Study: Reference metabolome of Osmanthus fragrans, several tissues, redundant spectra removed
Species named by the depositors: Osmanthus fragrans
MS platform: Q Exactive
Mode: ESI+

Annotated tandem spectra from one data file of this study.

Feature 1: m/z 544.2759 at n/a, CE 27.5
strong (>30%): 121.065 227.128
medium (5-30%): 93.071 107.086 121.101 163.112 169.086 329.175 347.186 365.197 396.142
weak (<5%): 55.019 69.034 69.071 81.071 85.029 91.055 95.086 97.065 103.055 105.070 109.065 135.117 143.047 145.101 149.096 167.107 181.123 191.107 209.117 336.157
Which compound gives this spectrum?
Tentative composition C26H42NO11+. Estimated probability 0.59.
Annotated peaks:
- 365.197 = C20H29O6+ (loss of C6H13NO5)
- 347.186 = C20H27O5+ (loss of C6H15NO6)
- 227.128 = C12H19O4+
- 191.107 = C12H15O2+
- 181.123 = C11H17O2+
- 169.086 = C9H13O3+
- 167.107 = C10H15O2+
- 163.112 = C11H15O+
- 145.101 = C11H13+
- 121.101 = C9H13+
- 121.065 = C8H9O+
- 107.086 = C8H11+
- 93.071 = C7H9+
- 91.055 = C7H7+
- 85.029 = C4H5O2+

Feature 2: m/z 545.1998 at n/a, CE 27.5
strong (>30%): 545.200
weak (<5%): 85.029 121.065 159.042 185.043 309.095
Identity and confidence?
The ion is C26H34NaO11+. Estimated probability 0.96.
Annotated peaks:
- 545.200 = C26H34NaO11+ precursor
- 309.095 = C13H18NaO7+
- 185.043 = C6H10NaO5+
- 159.042 = C8H8NaO2+
- 121.065 = C8H9O+
- 85.029 = C4H5O2+

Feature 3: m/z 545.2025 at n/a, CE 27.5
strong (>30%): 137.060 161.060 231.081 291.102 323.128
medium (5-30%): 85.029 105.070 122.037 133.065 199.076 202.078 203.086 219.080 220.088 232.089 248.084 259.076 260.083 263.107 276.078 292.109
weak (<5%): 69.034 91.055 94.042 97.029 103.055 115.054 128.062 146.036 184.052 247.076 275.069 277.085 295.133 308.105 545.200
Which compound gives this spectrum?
The ion is C28H33O11+. Estimated probability 0.99.
Annotated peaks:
- 545.200 = C28H33O11+ precursor
- 323.128 = C20H19O4+
- 291.102 = C19H15O3+
- 276.078 = C18H12O3+•
- 263.107 = C18H15O2+
- 260.083 = C18H12O2+•
- 259.076 = C18H11O2+
- 248.084 = C17H12O2+•
- 247.076 = C17H11O2+
- 231.081 = C17H11O+
- 219.080 = C16H11O+
- 203.086 = C16H11+
- 202.078 = C16H10+•
- 199.076 = C13H11O2+
- 161.060 = C10H9O2+
- 137.060 = C8H9O2+
- 133.065 = C9H9O+
- 105.070 = C8H9+
- 85.029 = C4H5O2+

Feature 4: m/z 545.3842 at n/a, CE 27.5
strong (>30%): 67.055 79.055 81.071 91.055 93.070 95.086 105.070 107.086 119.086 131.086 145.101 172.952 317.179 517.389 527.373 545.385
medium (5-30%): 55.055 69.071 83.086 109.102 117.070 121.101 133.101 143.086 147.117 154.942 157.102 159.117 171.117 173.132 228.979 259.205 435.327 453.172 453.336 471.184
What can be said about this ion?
The ion is C33H53O6+. Estimated probability 0.94.
Annotated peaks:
- 545.385 = C33H53O6+ precursor
- 527.373 = C33H51O5+ (loss of H2O)
- 517.389 = C32H53O5+ (loss of CO)
- 435.327 = C30H43O2+ (loss of C3H10O4)
- 259.205 = C18H27O+
- 173.132 = C13H17+
- 171.117 = C13H15+
- 159.117 = C12H15+
- 157.102 = C12H13+
- 147.117 = C11H15+
- 145.101 = C11H13+
- 143.086 = C11H11+
- 133.101 = C10H13+
- 131.086 = C10H11+
- 121.101 = C9H13+
- 119.086 = C9H11+
- 117.070 = C9H9+
- 109.102 = C8H13+
- 107.086 = C8H11+
- 105.070 = C8H9+
- 95.086 = C7H11+
- 93.070 = C7H9+
- 91.055 = C7H7+
- 83.086 = C6H11+
- 81.071 = C6H9+
- 79.055 = C6H7+
- 69.071 = C5H9+
- 67.055 = C5H7+
- 55.055 = C4H7+

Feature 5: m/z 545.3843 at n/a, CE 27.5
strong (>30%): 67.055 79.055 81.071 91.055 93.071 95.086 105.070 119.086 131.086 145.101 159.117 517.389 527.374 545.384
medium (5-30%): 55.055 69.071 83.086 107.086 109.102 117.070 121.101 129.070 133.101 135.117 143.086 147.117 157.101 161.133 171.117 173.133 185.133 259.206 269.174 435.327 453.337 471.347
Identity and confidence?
The ion is C33H53O6+. Estimated probability 0.94.
Annotated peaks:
- 545.384 = C33H53O6+ precursor
- 527.374 = C33H51O5+ (loss of H2O)
- 517.389 = C32H53O5+ (loss of CO)
- 471.347 = C30H47O4+ (loss of C3H6O2)
- 453.337 = C30H45O3+ (loss of C3H8O3)
- 435.327 = C30H43O2+ (loss of C3H10O4)
- 259.206 = C18H27O+
- 185.133 = C14H17+
- 173.133 = C13H17+
- 171.117 = C13H15+
- 161.133 = C12H17+
- 159.117 = C12H15+
- 157.101 = C12H13+
- 147.117 = C11H15+
- 145.101 = C11H13+
- 143.086 = C11H11+
- 135.117 = C10H15+
- 133.101 = C10H13+
- 131.086 = C10H11+
- 129.070 = C10H9+
- 121.101 = C9H13+
- 119.086 = C9H11+
- 117.070 = C9H9+
- 109.102 = C8H13+
- 107.086 = C8H11+
- 105.070 = C8H9+
- 95.086 = C7H11+
- 93.071 = C7H9+
- 91.055 = C7H7+
- 83.086 = C6H11+
- 81.071 = C6H9+
- 79.055 = C6H7+
- 69.071 = C5H9+
- 67.055 = C5H7+
- 55.055 = C4H7+

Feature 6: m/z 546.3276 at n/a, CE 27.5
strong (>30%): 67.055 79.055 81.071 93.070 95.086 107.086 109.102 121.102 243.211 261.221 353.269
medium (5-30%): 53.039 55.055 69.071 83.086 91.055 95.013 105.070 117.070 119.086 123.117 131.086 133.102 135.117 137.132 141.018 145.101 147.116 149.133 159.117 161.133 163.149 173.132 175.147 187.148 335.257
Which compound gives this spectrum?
Ion C27H48NO10+, likely [M+NH4]+ of C27H44O10; structure open. Estimated probability 0.99.
Possible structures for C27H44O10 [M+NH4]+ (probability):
- 13% CCC=CCC=CCC=CCCCCCCCC(=O)OCC(O)COC1OC(C(=O)O)C(O)C(O)C1O (in silico)
- 87% other
Annotated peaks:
- 353.269 = C21H37O4+ (loss of C6H11NO6)
- 261.221 = C18H29O+
- 243.211 = C18H27+
- 187.148 = C14H19+
- 173.132 = C13H17+
- 163.149 = C12H19+
- 161.133 = C12H17+
- 159.117 = C12H15+
- 149.133 = C11H17+
- 147.116 = C11H15+
- 145.101 = C11H13+
- 141.018 = C6H5O4+
- 137.132 = C10H17+
- 135.117 = C10H15+
- 133.102 = C10H13+
- 131.086 = C10H11+
- 123.117 = C9H15+
- 121.102 = C9H13+
- 119.086 = C9H11+
- 117.070 = C9H9+
- 109.102 = C8H13+
- 107.086 = C8H11+
- 105.070 = C8H9+
- 95.086 = C7H11+
- 95.013 = C5H3O2+
- 93.070 = C7H9+
- 91.055 = C7H7+
- 83.086 = C6H11+
- 81.071 = C6H9+
- 79.055 = C6H7+
- 69.071 = C5H9+
- 67.055 = C5H7+
- 55.055 = C4H7+
- 53.039 = C4H5+

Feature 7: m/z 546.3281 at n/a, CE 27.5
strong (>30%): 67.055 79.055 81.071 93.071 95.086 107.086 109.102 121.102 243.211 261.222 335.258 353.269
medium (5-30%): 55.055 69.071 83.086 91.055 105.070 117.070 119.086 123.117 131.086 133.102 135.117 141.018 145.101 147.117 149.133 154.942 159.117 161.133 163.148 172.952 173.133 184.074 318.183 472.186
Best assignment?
Ion C27H48NO10+, likely [M+NH4]+ of C27H44O10; structure open. Likely class: Fatty Acyls. Estimated probability 0.92.
Annotated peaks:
- 353.269 = C21H37O4+ (loss of C6H11NO6)
- 261.222 = C18H29O+
- 243.211 = C18H27+
- 173.133 = C13H17+
- 163.148 = C12H19+
- 161.133 = C12H17+
- 159.117 = C12H15+
- 149.133 = C11H17+
- 147.117 = C11H15+
- 145.101 = C11H13+
- 141.018 = C6H5O4+
- 135.117 = C10H15+
- 133.102 = C10H13+
- 131.086 = C10H11+
- 123.117 = C9H15+
- 121.102 = C9H13+
- 119.086 = C9H11+
- 117.070 = C9H9+
- 109.102 = C8H13+
- 107.086 = C8H11+
- 105.070 = C8H9+
- 95.086 = C7H11+
- 93.071 = C7H9+
- 91.055 = C7H7+
- 83.086 = C6H11+
- 81.071 = C6H9+
- 79.055 = C6H7+
- 69.071 = C5H9+
- 67.055 = C5H7+
- 55.055 = C4H7+

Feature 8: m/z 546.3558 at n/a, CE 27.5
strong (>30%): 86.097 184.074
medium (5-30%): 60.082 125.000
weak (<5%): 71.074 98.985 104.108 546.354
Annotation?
Lipid: LPC 20:3 (C28H52NO7P, [M+H]+). Double-bond position and branching are not determined.
Annotated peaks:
- 546.354 = C28H53NO7P+ precursor
- 184.074 = C5H15NO4P+
- 125.000 = C2H6O4P+
- 86.097 = C5H12N+
- 60.082 = C3H10N+

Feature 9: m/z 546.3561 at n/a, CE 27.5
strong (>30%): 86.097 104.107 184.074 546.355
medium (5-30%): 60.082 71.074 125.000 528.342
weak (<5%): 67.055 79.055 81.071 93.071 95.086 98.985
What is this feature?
LPC 20:3, C28H52NO7P, [M+H]+; lysophosphatidylcholine by its class-specific fragments. Double-bond position and branching are not determined.
Annotated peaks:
- 546.355 = C28H53NO7P+ precursor
- 184.074 = C5H15NO4P+
- 125.000 = C2H6O4P+
- 104.107 = C5H14NO+
- 86.097 = C5H12N+
- 67.055 = C5H7+
- 60.082 = C3H10N+

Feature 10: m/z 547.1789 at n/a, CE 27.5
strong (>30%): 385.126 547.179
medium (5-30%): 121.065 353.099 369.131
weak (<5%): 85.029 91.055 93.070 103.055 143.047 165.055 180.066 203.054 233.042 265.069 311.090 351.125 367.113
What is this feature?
Ion C25H32NaO12+, likely [M+Na]+ of C25H32O12; structure open. Likely class: Prenol lipids. Estimated probability 0.96.
Possible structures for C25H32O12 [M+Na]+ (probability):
- 50% Ligstroside, CC=C1C(OC2OC(CO)C(O)C(O)C2O)OC=C(C(=O)OC)C1CC(=O)OCCc1ccc(O)cc1
- 4% CC=C1C(OC2OC(CO)C(O)C(O)C2O)OC=C(C(=O)OC)C1CC(=O)Oc1ccccc1CCO
- 46% other
Annotated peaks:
- 547.179 = C25H32NaO12+ precursor
- 385.126 = C19H22NaO7+ (loss of C6H10O5)
- 369.131 = C19H22NaO6+ (loss of C6H10O6)
- 353.099 = C18H18NaO6+ (loss of C7H14O6)
- 311.090 = C16H16NaO5+
- 233.042 = C10H10NaO5+
- 165.055 = C9H9O3+
- 143.047 = C8H8NaO+
- 121.065 = C8H9O+
- 93.070 = C7H9+

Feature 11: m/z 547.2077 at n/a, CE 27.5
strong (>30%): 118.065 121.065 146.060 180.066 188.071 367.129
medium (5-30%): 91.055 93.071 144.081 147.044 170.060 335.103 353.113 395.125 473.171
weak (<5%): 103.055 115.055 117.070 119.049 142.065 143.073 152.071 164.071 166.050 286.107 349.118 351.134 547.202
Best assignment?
Ion C30H31N2O8+, likely [M+H]+ of C30H30N2O8; structure open. Estimated probability 0.99.
Annotated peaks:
- 473.171 = C27H25N2O6+ (loss of C3H6O2)
- 395.125 = C21H19N2O6+ (loss of C9H12O2)
- 367.129 = C20H19N2O5+ (loss of C10H12O3)
- 335.103 = C19H15N2O4+
- 188.071 = C11H10NO2+
- 180.066 = C9H10NO3+
- 170.060 = C11H8NO+
- 166.050 = C8H8NO3+
- 147.044 = C9H7O2+
- 146.060 = C9H8NO+
- 144.081 = C10H10N+
- 142.065 = C10H8N+
- 121.065 = C8H9O+
- 118.065 = C8H8N+
- 103.055 = C8H7+
- 93.071 = C7H9+
- 91.055 = C7H7+

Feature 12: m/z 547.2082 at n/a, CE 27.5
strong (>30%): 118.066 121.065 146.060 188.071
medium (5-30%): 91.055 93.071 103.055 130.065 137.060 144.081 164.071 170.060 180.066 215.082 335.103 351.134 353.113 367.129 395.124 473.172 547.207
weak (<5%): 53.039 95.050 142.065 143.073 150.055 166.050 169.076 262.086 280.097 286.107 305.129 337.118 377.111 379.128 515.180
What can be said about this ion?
Ion C30H31N2O8+, likely [M+H]+ of C30H30N2O8; structure open. Estimated probability 0.99.
Annotated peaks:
- 547.207 = C30H31N2O8+ precursor
- 473.172 = C27H25N2O6+ (loss of C3H6O2)
- 395.124 = C21H19N2O6+ (loss of C9H12O2)
- 367.129 = C20H19N2O5+ (loss of C10H12O3)
- 351.134 = C20H19N2O4+ (loss of C10H12O4)
- 337.118 = C19H17N2O4+
- 335.103 = C19H15N2O4+
- 215.082 = C12H11N2O2+
- 188.071 = C11H10NO2+
- 180.066 = C9H10NO3+
- 170.060 = C11H8NO+
- 169.076 = C11H9N2+
- 164.071 = C9H10NO2+
- 146.060 = C9H8NO+
- 144.081 = C10H10N+
- 137.060 = C8H9O2+
- 130.065 = C9H8N+
- 121.065 = C8H9O+
- 118.066 = C8H8N+
- 103.055 = C8H7+
- 93.071 = C7H9+
- 91.055 = C7H7+

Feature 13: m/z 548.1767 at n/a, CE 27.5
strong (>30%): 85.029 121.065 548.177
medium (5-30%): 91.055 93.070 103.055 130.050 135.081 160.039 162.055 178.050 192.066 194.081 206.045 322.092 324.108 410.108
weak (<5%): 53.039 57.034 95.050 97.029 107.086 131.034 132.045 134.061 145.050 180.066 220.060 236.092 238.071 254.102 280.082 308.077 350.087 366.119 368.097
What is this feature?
Tentative composition C26H30NO12+. Estimated probability 0.86.
Annotated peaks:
- 548.177 = C26H30NO12+ precursor
- 410.108 = C18H20NO10+ (loss of C8H10O2)
- 366.119 = C17H20NO8+ (loss of C9H10O4)
- 350.087 = C16H16NO8+ (loss of C10H14O4)
- 324.108 = C15H18NO7+
- 322.092 = C15H16NO7+
- 308.077 = C14H14NO7+
- 280.082 = C13H14NO6+
- 238.071 = C11H12NO5+
- 236.092 = C12H14NO4+
- 220.060 = C11H10NO4+
- 206.045 = C10H8NO4+
- 194.081 = C10H12NO3+
- 192.066 = C10H10NO3+
- 180.066 = C9H10NO3+
- 178.050 = C9H8NO3+
- 162.055 = C9H8NO2+
- 160.039 = C9H6NO2+
- 145.050 = C6H9O4+
- 135.081 = C9H11O+
- 134.061 = C8H8NO+
- 132.045 = C8H6NO+
- 130.050 = C5H8NO3+
- 121.065 = C8H9O+
- 107.086 = C8H11+
- 103.055 = C8H7+
- 95.050 = C6H7O+
- 93.070 = C7H9+
- 91.055 = C7H7+
- 85.029 = C4H5O2+
- 57.034 = C3H5O+
- 53.039 = C4H5+

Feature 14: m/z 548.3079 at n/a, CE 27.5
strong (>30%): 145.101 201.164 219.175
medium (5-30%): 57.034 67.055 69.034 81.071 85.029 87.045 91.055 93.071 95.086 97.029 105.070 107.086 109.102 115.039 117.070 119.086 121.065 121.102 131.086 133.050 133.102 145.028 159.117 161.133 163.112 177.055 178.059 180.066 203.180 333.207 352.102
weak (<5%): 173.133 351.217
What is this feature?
Ion C26H46NO11+, likely [M+NH4]+ of C26H42O11; structure open. Likely class: Prenol lipids. Estimated probability 0.95.
Annotated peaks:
- 351.217 = C20H31O5+ (loss of C6H15NO6)
- 219.175 = C15H23O+
- 203.180 = C15H23+
- 201.164 = C15H21+
- 180.066 = C9H10NO3+
- 177.055 = C10H9O3+
- 173.133 = C13H17+
- 163.112 = C11H15O+
- 161.133 = C12H17+
- 159.117 = C12H15+
- 145.101 = C11H13+
- 145.028 = C9H5O2+
- 133.102 = C10H13+
- 133.050 = C5H9O4+
- 131.086 = C10H11+
- 121.102 = C9H13+
- 121.065 = C8H9O+
- 119.086 = C9H11+
- 117.070 = C9H9+
- 115.039 = C5H7O3+
- 109.102 = C8H13+
- 107.086 = C8H11+
- 105.070 = C8H9+
- 97.029 = C5H5O2+
- 95.086 = C7H11+
- 93.071 = C7H9+
- 91.055 = C7H7+
- 87.045 = C4H7O2+
- 85.029 = C4H5O2+
- 81.071 = C6H9+
- 69.034 = C4H5O+
- 67.055 = C5H7+
- 57.034 = C3H5O+

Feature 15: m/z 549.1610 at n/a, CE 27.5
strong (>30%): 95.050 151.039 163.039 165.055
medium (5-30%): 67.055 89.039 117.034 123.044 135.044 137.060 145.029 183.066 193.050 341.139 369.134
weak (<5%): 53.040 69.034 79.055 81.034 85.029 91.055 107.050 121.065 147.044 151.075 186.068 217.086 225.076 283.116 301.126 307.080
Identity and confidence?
The ion is C26H29O13+. Estimated probability 0.98.
Annotated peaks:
- 369.134 = C21H21O6+ (loss of C5H8O7)
- 341.139 = C20H21O5+
- 193.050 = C10H9O4+
- 183.066 = C9H11O4+
- 165.055 = C9H9O3+
- 163.039 = C9H7O3+
- 151.039 = C8H7O3+
- 145.029 = C9H5O2+
- 137.060 = C8H9O2+
- 135.044 = C8H7O2+
- 123.044 = C7H7O2+
- 117.034 = C8H5O+
- 95.050 = C6H7O+
- 89.039 = C7H5+
- 67.055 = C5H7+

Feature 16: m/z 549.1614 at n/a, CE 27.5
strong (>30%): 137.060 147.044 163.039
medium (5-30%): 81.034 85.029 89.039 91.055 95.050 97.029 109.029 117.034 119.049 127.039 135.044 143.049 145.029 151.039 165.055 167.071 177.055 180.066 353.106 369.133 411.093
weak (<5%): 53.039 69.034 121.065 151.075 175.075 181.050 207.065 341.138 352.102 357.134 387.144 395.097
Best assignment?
The ion is C26H29O13+. Estimated probability 0.98.
Annotated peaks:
- 411.093 = C18H19O11+ (loss of C8H10O2)
- 395.097 = C18H19O10+ (loss of C8H10O3)
- 387.144 = C21H23O7+ (loss of C5H6O6)
- 369.133 = C21H21O6+ (loss of C5H8O7)
- 357.134 = C20H21O6+ (loss of C6H8O7)
- 181.050 = C9H9O4+
- 177.055 = C10H9O3+
- 167.071 = C9H11O3+
- 165.055 = C9H9O3+
- 163.039 = C9H7O3+
- 151.039 = C8H7O3+
- 147.044 = C9H7O2+
- 145.029 = C9H5O2+
- 143.049 = C10H7O+
- 137.060 = C8H9O2+
- 135.044 = C8H7O2+
- 127.039 = C6H7O3+
- 121.065 = C8H9O+
- 119.049 = C8H7O+
- 117.034 = C8H5O+
- 109.029 = C6H5O2+
- 97.029 = C5H5O2+
- 95.050 = C6H7O+
- 91.055 = C7H7+
- 89.039 = C7H5+
- 85.029 = C4H5O2+
- 81.034 = C5H5O+
- 69.034 = C4H5O+

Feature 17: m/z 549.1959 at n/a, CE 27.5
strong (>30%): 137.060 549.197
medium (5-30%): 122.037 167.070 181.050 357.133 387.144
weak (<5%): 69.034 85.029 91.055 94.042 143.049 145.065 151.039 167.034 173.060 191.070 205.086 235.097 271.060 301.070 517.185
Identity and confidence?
The ion is C27H33O12+. Likely class: Lignan glycosides. Estimated probability 1.00.
Annotated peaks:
- 549.197 = C27H33O12+ precursor
- 387.144 = C21H23O7+ (loss of C6H10O5)
- 357.133 = C20H21O6+ (loss of C7H12O6)
- 181.050 = C9H9O4+
- 167.070 = C9H11O3+
- 151.039 = C8H7O3+
- 137.060 = C8H9O2+

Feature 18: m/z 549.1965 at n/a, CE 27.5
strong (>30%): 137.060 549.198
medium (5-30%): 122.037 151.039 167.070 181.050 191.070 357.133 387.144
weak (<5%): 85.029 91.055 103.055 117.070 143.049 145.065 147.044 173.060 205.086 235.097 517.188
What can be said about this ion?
The ion is C27H33O12+. Likely class: Lignan glycosides. Estimated probability 1.00.
Annotated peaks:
- 549.198 = C27H33O12+ precursor
- 387.144 = C21H23O7+ (loss of C6H10O5)
- 357.133 = C20H21O6+ (loss of C7H12O6)
- 191.070 = C11H11O3+
- 181.050 = C9H9O4+
- 173.060 = C11H9O2+
- 167.070 = C9H11O3+
- 151.039 = C8H7O3+
- 137.060 = C8H9O2+
